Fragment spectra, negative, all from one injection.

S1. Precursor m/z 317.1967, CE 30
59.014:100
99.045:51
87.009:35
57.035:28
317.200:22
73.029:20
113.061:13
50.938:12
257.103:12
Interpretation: The ion is C16H29O6-. Estimated probability 0.98. RT 7.0 min.
Peak formulas, by exact mass: 57.035: C3H5O- | 59.014: C2H3O2- | 73.029: C3H5O2- | 87.009: C3H3O3- | 99.045: C5H7O2- | 113.061: C6H9O2- | 317.200: C16H29O6- precursor

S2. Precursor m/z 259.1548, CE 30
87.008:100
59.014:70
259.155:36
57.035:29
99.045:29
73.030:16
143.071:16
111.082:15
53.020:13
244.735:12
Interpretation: The ion is C13H23O5-. Estimated probability 1.00. RT 7.0 min.
Peak formulas, by exact mass: 57.035: C3H5O- | 59.014: C2H3O2- | 73.030: C3H5O2- (loss of C10H18O3) | 87.008: C3H3O3- (loss of C10H20O2) | 99.045: C5H7O2- (loss of C8H16O3) | 111.082: C7H11O- (loss of C6H12O4) | 143.071: C7H11O3- (loss of C6H12O2) | 259.155: C13H23O5- precursor

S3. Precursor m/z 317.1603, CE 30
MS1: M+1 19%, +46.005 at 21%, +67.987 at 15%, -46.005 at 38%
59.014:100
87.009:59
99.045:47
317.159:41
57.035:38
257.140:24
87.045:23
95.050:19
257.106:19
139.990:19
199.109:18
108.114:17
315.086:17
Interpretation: Ion formula probably C15H25O7-. Estimated probability 0.69. RT 7.0 min.
Peak formulas, by exact mass: 57.035: C3H5O- | 59.014: C2H3O2- | 87.009: C3H3O3- | 87.045: C4H7O2- | 95.050: C6H7O- | 99.045: C5H7O2- | 257.140: C13H21O5- (loss of C2H4O2) | 317.159: C15H25O7- precursor

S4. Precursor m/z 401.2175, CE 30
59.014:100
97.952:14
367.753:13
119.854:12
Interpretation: The ion is C20H33O8-. Estimated probability 1.00. RT 7.0 min.
Peak formulas, by exact mass: 59.014: C2H3O2-

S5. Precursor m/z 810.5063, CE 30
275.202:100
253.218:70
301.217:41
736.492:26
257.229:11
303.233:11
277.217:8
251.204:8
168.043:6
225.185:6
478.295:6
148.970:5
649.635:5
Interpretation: Likely formula C47H74NO8P ([M-H]-, ion C47H73NO8P-). Estimated probability 0.95. RT 7.0 min.
Peak formulas, by exact mass: 168.043: C4H11NO4P- | 225.185: C14H25O2- | 253.218: C16H29O2- | 275.202: C18H27O2- | 277.217: C18H29O2- | 301.217: C20H29O2- | 303.233: C20H31O2- | 478.295: C30H40NO4-
Candidates for C47H74NO8P [M-H]-, with the chance of each: 0.30 CCC=CCC=CCC=CCC=CCC=CCCCC(=O)OCC(COP(=O)(O)OCCN(C)C)OC(=O)CCCC=CCC=CCC=CCC=CCC=CCC | 0.05 CCC=CCC=CCC=CCC=CCC=CCC=CCCC(=O)OC(COC(=O)CCCCC=CCC=CCC=CCC=CCC)COP(=O)(O)OCCN(C)C | 0.04 CCC=CCC=CCC=CCC=CCC=CCC=CCCC(=O)OCC(COP(=O)(O)OCCN(C)C)OC(=O)CCCCC=CCC=CCC=CCC=CCC | 0.61 not listed

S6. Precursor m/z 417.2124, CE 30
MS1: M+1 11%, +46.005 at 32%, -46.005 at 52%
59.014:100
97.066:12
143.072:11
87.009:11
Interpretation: The ion is C20H33O9-. Estimated probability 0.97. RT 7.0 min.
Peak formulas, by exact mass: 59.014: C2H3O2- | 87.009: C3H3O3- | 97.066: C6H9O- | 143.072: C7H11O3-

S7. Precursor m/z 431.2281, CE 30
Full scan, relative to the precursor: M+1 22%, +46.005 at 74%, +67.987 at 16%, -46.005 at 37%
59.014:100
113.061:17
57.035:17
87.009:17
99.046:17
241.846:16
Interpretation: The ion is C21H35O9-. Estimated probability 0.95. RT 7.0 min.
Peak formulas, by exact mass: 57.035: C3H5O- | 59.014: C2H3O2- | 87.009: C3H3O3- | 99.046: C5H7O2- | 113.061: C6H9O2-

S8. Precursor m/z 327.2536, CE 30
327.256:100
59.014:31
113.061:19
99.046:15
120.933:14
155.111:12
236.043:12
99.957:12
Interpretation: The ion is C19H35O4-. Estimated probability 0.93. RT 7.0 min.
Peak formulas, by exact mass: 59.014: C2H3O2- | 99.046: C5H7O2- | 113.061: C6H9O2- | 327.256: C19H35O4- precursor

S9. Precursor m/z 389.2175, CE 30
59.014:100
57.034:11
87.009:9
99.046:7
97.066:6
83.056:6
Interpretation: The ion is C19H33O8-. Estimated probability 0.92. RT 7.0 min.
Peak formulas, by exact mass: 57.034: C3H5O- | 59.014: C2H3O2- | 87.009: C3H3O3- | 97.066: C6H9O- | 99.046: C5H7O2-

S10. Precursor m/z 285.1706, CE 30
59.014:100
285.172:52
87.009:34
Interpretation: The ion is C15H25O5-. Estimated probability 0.93. RT 7.0 min.
Peak formulas, by exact mass: 59.014: C2H3O2- | 87.009: C3H3O3- (loss of C12H22O2) | 285.172: C15H25O5- precursor

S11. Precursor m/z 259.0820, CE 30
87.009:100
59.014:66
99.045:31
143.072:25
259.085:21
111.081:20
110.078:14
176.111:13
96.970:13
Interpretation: The ion is C11H15O7-. Estimated probability 0.99. RT 7.0 min.
Peak formulas, by exact mass: 59.014: C2H3O2- | 87.009: C3H3O3- (loss of C8H12O4) | 99.045: C5H7O2- (loss of C6H8O5) | 111.081: C7H11O- (loss of C4H4O6) | 143.072: C7H11O3- (loss of C4H4O4) | 259.085: C11H15O7- precursor

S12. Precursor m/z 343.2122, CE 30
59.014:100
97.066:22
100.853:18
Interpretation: The ion is C18H31O6-. Estimated probability 0.98. RT 7.0 min.
Peak formulas, by exact mass: 59.014: C2H3O2- | 97.066: C6H9O-

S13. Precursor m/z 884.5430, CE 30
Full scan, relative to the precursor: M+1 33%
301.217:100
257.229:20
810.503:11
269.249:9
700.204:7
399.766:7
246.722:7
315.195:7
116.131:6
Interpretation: Level 3: PC 20:5_20:5 | C48H76NO8P | [M+CH3COO]-. RT 7.0 min.
Peak formulas, by exact mass: 269.249: C17H33O2- | 301.217: C20H29O2- | 315.195: C13H32O6P-

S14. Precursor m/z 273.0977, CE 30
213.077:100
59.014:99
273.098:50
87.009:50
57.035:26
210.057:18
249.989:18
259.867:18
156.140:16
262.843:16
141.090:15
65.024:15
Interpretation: The ion is C12H17O7-. Estimated probability 0.99. RT 7.0 min.
Peak formulas, by exact mass: 57.035: C3H5O- | 59.014: C2H3O2- | 65.024: CH5O3- | 87.009: C3H3O3- (loss of C9H14O4) | 213.077: C10H13O5- (loss of C2H4O2) | 273.098: C12H17O7- precursor

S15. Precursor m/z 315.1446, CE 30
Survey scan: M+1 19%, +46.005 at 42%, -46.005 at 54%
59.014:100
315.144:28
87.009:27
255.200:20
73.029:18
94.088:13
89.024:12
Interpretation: Ion formula probably C15H23O7-. Estimated probability 0.57. RT 7.0 min.
Peak formulas, by exact mass: 59.014: C2H3O2- | 73.029: C3H5O2- | 87.009: C3H3O3- | 89.024: C3H5O3- | 315.144: C15H23O7- precursor

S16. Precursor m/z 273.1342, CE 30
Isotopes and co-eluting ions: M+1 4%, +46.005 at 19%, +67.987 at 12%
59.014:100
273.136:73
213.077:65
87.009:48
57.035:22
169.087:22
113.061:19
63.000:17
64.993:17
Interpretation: The ion is C13H21O6-. Estimated probability 1.00. RT 7.0 min.
Peak formulas, by exact mass: 57.035: C3H5O- | 59.014: C2H3O2- | 87.009: C3H3O3- (loss of C10H18O3) | 113.061: C6H9O2- (loss of C7H12O4) | 169.087: C9H13O3- (loss of C4H8O3) | 213.077: C10H13O5- (loss of C3H8O) | 273.136: C13H21O6- precursor

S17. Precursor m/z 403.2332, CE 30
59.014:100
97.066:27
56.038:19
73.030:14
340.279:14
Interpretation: The ion is C20H35O8-. Estimated probability 0.96. RT 7.0 min.
Peak formulas, by exact mass: 59.014: C2H3O2- | 73.030: C3H5O2- | 97.066: C6H9O-

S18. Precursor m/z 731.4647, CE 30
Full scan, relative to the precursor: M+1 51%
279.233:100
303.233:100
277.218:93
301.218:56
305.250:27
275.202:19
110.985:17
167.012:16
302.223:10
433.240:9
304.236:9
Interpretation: Likely formula C42H69O8P ([M-H]-, ion C42H68O8P-). Estimated probability 0.90. RT 7.0 min.
Peak formulas, by exact mass: 110.985: CH4O4P- | 167.012: C4H8O5P- | 275.202: C18H27O2- | 277.218: C18H29O2- | 279.233: C18H31O2- | 301.218: C20H29O2- | 303.233: C20H31O2-
Candidates for C42H69O8P [M-H]-, with the chance of each: 0.43 CCC=CCC=CCC=CCC=CCC=CCCCC(=O)OC(COC(=O)CCCCCCCC=CCC=CCCCCC)COP(=O)(O)OC | 0.04 CCC=CCC=CCC=CCC=CCCCCC(=O)OC(COC(=O)CCCCCCCCCC=CCC=CCC=CCC)COP(=O)(O)OC | 0.53 not listed

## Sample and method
Species: Caenorhabditis elegans
Acquired on: Thermo Orbitrap ID-X Tribrid
Material: whole worms (day 1 adults)
Time: day 1 adult
Medium: NGM plates with OP50, 51 mM NaCl
Genotype: wild type
Method: negative mode lipidomics, C18
Run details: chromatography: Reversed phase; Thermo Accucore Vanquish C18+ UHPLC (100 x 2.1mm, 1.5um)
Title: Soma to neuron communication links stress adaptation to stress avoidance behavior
